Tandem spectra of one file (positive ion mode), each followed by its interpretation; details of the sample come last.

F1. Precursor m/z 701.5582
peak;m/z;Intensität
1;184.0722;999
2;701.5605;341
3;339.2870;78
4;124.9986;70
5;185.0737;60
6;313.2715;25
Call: Lipid: SM 34:2;O2 (C39H77N2O6P, [M+H]+). RT = 11.9 min.
Fragment ions: 184.0722: C5H15NO4P+ | 701.5605: precursor

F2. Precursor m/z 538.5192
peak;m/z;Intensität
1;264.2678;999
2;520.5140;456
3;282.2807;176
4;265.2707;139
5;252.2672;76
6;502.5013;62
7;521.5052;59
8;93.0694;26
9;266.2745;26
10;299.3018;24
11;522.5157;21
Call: Lipid Cer 18:1;O2/16:0 (C34H67NO3, [M+H]+), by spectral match. (ceramide). RT = 13.1 min.
Fragment ions: 252.2672: C17H34N+ | 264.2678: C18H34N+

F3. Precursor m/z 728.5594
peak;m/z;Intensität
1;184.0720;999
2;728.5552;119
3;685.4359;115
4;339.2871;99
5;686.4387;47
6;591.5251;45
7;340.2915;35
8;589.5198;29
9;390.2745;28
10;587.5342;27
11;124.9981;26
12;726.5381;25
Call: The ion is C41H79NO7P+. Class: Glycerophospholipids. Confidence 0.98. RT = 12.3 min.
Fragment ions: 184.0720: C5H15NO4P+ | 339.2871: C21H39O3+ | 728.5552: precursor

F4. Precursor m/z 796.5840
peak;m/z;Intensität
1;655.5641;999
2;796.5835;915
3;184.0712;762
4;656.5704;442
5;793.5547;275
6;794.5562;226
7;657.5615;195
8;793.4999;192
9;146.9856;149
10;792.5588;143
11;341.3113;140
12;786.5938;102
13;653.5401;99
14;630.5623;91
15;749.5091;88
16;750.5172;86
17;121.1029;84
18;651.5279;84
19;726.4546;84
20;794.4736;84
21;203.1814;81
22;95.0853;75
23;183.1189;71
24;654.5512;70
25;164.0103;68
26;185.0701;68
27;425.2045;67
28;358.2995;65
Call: The ion is C45H83NO8P+. Class: Glycerophospholipids. Confidence 0.98. RT = 12.9 min.
Fragment ions: 95.0853: C7H11+ | 164.0103: C4H7NO4P+ | 184.0712: C5H15NO4P+ | 654.5512: C39H77NO4P+ | 655.5641: C43H75O4+ | 796.5835: precursor

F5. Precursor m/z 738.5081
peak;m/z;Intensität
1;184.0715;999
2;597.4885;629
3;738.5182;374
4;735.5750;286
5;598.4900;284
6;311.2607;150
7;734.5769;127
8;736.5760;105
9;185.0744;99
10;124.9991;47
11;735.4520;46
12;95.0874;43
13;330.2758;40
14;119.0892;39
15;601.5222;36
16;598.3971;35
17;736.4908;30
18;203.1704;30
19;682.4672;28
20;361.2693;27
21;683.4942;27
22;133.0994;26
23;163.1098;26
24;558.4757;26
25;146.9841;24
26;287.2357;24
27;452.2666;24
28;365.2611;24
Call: The ion is C41H73NO8P+. Class: Glycerophospholipids. Confidence 0.99. RT = 12.6 min.
Fragment ions: 124.9991: C2H6O4P+ | 184.0715: C5H15NO4P+ | 330.2758: C22H36NO+ | 597.4885: C39H65O4+

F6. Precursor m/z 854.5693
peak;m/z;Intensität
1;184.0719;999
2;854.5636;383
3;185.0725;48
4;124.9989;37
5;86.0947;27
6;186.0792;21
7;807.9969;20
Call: phosphatidylcholine; PC 42:10; C50H80NO8P; [M+H]+. RT = 12.6 min.
Fragment ions: 184.0719: C5H15NO4P+ | 854.5636: precursor

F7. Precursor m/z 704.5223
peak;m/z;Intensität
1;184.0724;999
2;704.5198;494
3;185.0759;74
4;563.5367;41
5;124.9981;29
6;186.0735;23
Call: phosphatidylcholine; PC 30:1; C38H74NO8P; [M+H]+. RT = 12.7 min.
Fragment ions: 184.0724: C5H15NO4P+ | 563.5367: C37H71O3+ | 704.5198: precursor

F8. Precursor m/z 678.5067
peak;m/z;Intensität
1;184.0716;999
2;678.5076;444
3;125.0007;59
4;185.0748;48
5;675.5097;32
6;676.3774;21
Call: Lipid: PC 28:0 (C36H72NO8P, [M+H]+). Only the total of carbons and double bonds is known. RT = 12.6 min.
Fragment ions: 184.0716: C5H15NO4P+ | 678.5076: precursor

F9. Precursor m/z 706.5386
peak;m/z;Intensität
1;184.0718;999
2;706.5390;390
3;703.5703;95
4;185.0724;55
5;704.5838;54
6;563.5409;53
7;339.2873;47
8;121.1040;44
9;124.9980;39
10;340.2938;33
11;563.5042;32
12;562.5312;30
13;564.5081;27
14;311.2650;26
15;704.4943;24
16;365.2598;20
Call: PC 30:0, C38H76NO8P, [M+H]+; phosphatidylcholine by its class-specific fragments. RT = 12.2 min.
Fragment ions: 184.0718: C5H15NO4P+ | 339.2873: C21H39O3+ | 563.5409: C37H71O3+ | 706.5390: precursor

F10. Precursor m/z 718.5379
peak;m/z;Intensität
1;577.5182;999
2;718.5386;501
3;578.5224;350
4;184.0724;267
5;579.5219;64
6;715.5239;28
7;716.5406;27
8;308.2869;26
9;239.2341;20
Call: The ion is C39H77NO8P+. Class: Glycerophospholipids. Confidence 1.00. RT = 13.0 min.
Fragment ions: 184.0724: C5H15NO4P+ | 577.5182: C37H69O4+ | 718.5386: precursor

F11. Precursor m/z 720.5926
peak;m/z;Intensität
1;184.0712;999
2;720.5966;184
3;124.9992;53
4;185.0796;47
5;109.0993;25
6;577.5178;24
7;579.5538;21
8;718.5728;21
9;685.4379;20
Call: [M+H]+ of PC O-32:0, C40H82NO7P (rule-based lipid annotation). RT = 12.3 min.
Fragment ions: 124.9992: C2H6O4P+ | 184.0712: C5H15NO4P+ | 185.0796: C9H13O4+

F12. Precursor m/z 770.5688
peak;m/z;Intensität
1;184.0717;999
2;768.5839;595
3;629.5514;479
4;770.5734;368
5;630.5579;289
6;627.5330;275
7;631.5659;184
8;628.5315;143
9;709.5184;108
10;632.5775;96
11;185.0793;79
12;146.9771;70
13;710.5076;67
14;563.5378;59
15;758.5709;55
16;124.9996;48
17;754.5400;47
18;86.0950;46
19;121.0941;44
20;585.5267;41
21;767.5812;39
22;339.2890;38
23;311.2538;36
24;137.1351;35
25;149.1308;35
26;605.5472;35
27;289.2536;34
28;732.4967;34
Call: The ion is C43H81NO8P+. Class: Glycerophospholipids. Confidence 0.90. RT = 12.3 min.
Fragment ions: 86.0950: C5H12N+ | 124.9996: C2H6O4P+ | 184.0717: C5H15NO4P+ | 185.0793: C9H13O4+ | 563.5378: C37H71O3+ | 627.5330: C41H71O4+ | 629.5514: C41H73O4+ | 631.5659: C41H75O4+ | 710.5076: C40H73NO7P+ (loss of C3H8O)

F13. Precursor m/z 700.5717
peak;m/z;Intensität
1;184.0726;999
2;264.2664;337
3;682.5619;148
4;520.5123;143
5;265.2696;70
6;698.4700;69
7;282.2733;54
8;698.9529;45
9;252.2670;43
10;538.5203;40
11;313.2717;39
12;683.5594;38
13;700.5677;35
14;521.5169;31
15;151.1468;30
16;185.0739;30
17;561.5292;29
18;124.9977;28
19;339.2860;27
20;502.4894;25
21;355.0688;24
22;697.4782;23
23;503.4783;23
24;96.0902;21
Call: Level 3: HexCer 18:1;O2/16:0 | C40H77NO8 | [M+H]+. Double-bond positions are not determined. RT = 12.9 min.
Fragment ions: 252.2670: C17H34N+ | 264.2664: C18H34N+ | 682.5619: C40H76NO7+ (loss of H2O) | 700.5677: precursor

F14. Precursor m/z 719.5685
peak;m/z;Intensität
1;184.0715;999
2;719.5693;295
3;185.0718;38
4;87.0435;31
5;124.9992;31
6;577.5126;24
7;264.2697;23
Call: Likely formula C39H79N2O7P ([M+H]+, ion C39H80N2O7P+). Confidence 0.91. RT = 12.5 min.
Fragment ions: 184.0715: C5H15NO4P+ | 719.5693: precursor

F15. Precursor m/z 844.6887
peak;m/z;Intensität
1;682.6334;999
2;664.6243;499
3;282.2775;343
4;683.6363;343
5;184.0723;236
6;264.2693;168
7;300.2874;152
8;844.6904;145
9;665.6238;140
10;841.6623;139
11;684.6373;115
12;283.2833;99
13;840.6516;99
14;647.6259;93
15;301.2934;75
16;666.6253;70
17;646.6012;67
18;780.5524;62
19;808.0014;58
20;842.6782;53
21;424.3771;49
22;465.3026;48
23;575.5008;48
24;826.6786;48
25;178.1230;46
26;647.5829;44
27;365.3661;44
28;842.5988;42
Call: The ion is C48H94NO10+. Confidence 0.91. RT = 12.4 min.
Fragment ions: 282.2775: C18H36NO+ | 300.2874: C18H38NO2+ | 424.3771: C26H50NO3+ | 465.3026: C23H45O9+ | 647.5829: C38H79O7+ | 647.6259: C43H83O3+ | 664.6243: C42H82NO4+ | 665.6238: C46H81O2+ | 682.6334: C42H84NO5+ | 844.6904: precursor

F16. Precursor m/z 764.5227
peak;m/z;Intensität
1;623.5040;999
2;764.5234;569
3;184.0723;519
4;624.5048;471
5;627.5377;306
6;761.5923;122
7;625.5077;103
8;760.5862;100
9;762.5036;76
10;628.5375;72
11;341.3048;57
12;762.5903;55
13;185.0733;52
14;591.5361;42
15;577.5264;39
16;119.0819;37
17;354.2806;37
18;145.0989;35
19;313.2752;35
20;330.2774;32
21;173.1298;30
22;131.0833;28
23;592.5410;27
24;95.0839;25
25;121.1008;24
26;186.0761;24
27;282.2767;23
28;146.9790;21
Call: The ion is C43H75NO8P+. Class: Glycerophospholipids. Confidence 0.99. RT = 13.1 min.
Fragment ions: 184.0723: C5H15NO4P+ | 623.5040: C41H67O4+ | 764.5234: precursor

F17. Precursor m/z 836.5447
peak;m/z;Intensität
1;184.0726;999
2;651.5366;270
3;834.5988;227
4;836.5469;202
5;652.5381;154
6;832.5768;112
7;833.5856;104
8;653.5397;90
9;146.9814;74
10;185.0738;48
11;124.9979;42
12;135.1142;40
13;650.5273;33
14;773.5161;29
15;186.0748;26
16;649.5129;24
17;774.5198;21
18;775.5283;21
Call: Likely formula C46H78NO10P ([M+H]+, ion C46H79NO10P+). Class: Glycerophospholipids. Confidence 0.97. RT = 12.2 min.
Fragment ions: 124.9979: C2H6O4P+ | 184.0726: C5H15NO4P+ | 652.5381: C39H75NO4P+ | 836.5469: precursor

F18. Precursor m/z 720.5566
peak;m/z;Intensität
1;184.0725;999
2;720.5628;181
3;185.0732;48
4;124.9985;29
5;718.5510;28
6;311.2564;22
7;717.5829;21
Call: Lipid PC 31:0 (C39H78NO8P, [M+H]+); chains and positions are not fixed. Confidence 0.94. RT = 12.8 min.
Fragment ions: 184.0725: C5H15NO4P+

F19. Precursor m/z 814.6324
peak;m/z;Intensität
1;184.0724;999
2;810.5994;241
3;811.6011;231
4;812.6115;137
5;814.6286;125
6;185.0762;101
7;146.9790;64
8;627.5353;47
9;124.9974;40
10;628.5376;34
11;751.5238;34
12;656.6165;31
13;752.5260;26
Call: Likely formula C46H88NO8P ([M+H]+, ion C46H89NO8P+). Class: Glycerophospholipids. Confidence 0.98. RT = 12.2 min.
Fragment ions: 184.0724: C5H15NO4P+ | 814.6286: precursor

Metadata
Source: Mus musculus
Instrument: Bruker impact HD (Q-TOF)
Time: embryonic day 15.5
Project: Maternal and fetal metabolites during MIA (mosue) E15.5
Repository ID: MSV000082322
